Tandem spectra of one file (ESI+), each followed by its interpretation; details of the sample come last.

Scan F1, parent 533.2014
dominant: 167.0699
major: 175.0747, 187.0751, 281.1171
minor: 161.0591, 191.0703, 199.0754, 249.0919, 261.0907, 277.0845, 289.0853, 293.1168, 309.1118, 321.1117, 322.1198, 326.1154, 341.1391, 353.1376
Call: The ion is C27H33O11+. Estimated probability 1.00. It comes off at 498 s.
Peaks:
- 353.1376 C21H21O5+
- 321.1117 C20H17O4+
- 309.1118 C19H17O4+
- 293.1168 C19H17O3+
- 289.0853 C19H13O3+
- 281.1171 C18H17O3+
- 277.0845 C18H13O3+
- 261.0907 C18H13O2+
- 199.0754 C13H11O2+
- 191.0703 C11H11O3+
- 187.0751 C12H11O2+
- 175.0747 C11H11O2+
- 167.0699 C9H11O3+
- 161.0591 C10H9O2+

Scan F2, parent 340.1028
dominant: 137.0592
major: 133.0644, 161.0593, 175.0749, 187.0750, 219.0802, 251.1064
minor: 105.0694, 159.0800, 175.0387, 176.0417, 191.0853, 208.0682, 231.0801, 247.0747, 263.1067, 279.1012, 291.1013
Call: The ion is C15H18NO8+. Estimated probability 0.94. It comes off at 502 s.
Peaks:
- 187.0750 C12H11O2+
- 175.0749 C11H11O2+
- 175.0387 C10H7O3+
- 161.0593 C10H9O2+
- 159.0800 C11H11O+
- 137.0592 C8H9O2+
- 133.0644 C9H9O+
- 105.0694 C8H9+

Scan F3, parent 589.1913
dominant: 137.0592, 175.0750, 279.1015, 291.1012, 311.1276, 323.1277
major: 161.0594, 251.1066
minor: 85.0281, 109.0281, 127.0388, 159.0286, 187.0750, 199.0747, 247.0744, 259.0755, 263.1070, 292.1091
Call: The ion is C29H33O13+. Estimated probability 0.99. It comes off at 522 s.
Peaks:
- 311.1276 C19H19O4+
- 291.1012 C19H15O3+
- 279.1015 C18H15O3+
- 251.1066 C17H15O2+
- 247.0744 C17H11O2+
- 199.0747 C13H11O2+
- 187.0750 C12H11O2+
- 175.0750 C11H11O2+
- 161.0594 C10H9O2+
- 159.0286 C6H7O5+
- 137.0592 C8H9O2+
- 127.0388 C6H7O3+
- 109.0281 C6H5O2+
- 85.0281 C4H5O2+

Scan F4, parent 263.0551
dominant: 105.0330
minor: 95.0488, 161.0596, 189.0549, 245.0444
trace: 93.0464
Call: C13H11O6+; most likely C13H10O6 as [M+H]+. No structure assigned. Estimated probability 0.97. It comes off at 524 s.
Peaks:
- 245.0444 C13H9O5+
- 189.0549 C11H9O3+
- 161.0596 C10H9O2+
- 105.0330 C7H5O+
- 95.0488 C6H7O+

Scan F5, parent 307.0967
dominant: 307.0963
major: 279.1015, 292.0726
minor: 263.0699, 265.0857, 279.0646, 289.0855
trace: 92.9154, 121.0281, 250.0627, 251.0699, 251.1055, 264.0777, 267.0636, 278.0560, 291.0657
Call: The ion is C19H15O4+. Estimated probability 1.00. It comes off at 525 s.
Peaks:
- 307.0963 C19H15O4+ (precursor)
- 292.0726 C18H12O4+•
- 289.0855 C19H13O3+
- 279.1015 C18H15O3+
- 279.0646 C17H11O4+
- 267.0636 C16H11O4+
- 265.0857 C17H13O3+
- 264.0777 C17H12O3+•
- 263.0699 C17H11O3+
- 251.1055 C17H15O2+
- 251.0699 C16H11O3+
- 121.0281 C7H5O2+

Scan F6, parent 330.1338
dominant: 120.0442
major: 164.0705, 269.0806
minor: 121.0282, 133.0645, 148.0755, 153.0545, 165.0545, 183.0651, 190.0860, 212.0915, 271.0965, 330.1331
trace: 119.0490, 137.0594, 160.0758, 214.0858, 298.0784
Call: C18H20NO5+; most likely C18H19NO5 as [M+H]+. No structure assigned. Estimated probability 0.95. It comes off at 532 s.
Peaks:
- 330.1331 C18H20NO5+ (precursor)
- 271.0965 C16H15O4+
- 269.0806 C16H13O4+
- 212.0915 C10H14NO4+
- 190.0860 C11H12NO2+
- 183.0651 C9H11O4+
- 165.0545 C9H9O3+
- 164.0705 C9H10NO2+
- 153.0545 C8H9O3+
- 148.0755 C9H10NO+
- 133.0645 C9H9O+
- 121.0282 C7H5O2+
- 120.0442 C7H6NO+

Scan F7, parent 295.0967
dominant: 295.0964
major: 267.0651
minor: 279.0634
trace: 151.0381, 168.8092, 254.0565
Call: The ion is C18H15O4+. Estimated probability 0.99. It comes off at 537 s.
Peaks:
- 295.0964 C18H15O4+ (precursor)
- 279.0634 C17H11O4+
- 267.0651 C16H11O4+
- 254.0565 C15H10O4+•
- 151.0381 C8H7O3+
Structure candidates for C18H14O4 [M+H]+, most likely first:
- 5,7-dihydroxy-2-phenyl-6-prop-2-enylchromen-4-one, C=CCc1c(O)cc2oc(-c3ccccc3)cc(=O)c2c1O 0.14
- 5,7-dihydroxy-2-phenyl-8-prop-2-enylchromen-4-one, C=CCc1c(O)cc(O)c2c(=O)cc(-c3ccccc3)oc12 0.14
- 5-hydroxy-2-phenyl-7-prop-2-enoxychromen-4-one, C=CCOc1cc(O)c2c(=O)cc(-c3ccccc3)oc2c1 0.11
- other 0.61

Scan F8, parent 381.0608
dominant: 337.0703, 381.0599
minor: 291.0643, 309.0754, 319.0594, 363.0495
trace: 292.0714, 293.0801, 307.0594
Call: Best ion formula, uncertain: C20H13O8+. Estimated probability 0.73. It comes off at 539 s.
Peaks:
- 381.0599 C20H13O8+ (precursor)
- 363.0495 C20H11O7+
- 337.0703 C19H13O6+
- 319.0594 C19H11O5+
- 309.0754 C18H13O5+
- 293.0801 C18H13O4+
- 291.0643 C18H11O4+

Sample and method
Source: Sorghum bicolor
Acquired on: Orbitrap Fusion
Strain: accession PI56
Method: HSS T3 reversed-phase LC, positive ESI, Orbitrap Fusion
Material: root
Dataset: Sorghum Root Metabolomics
Accession: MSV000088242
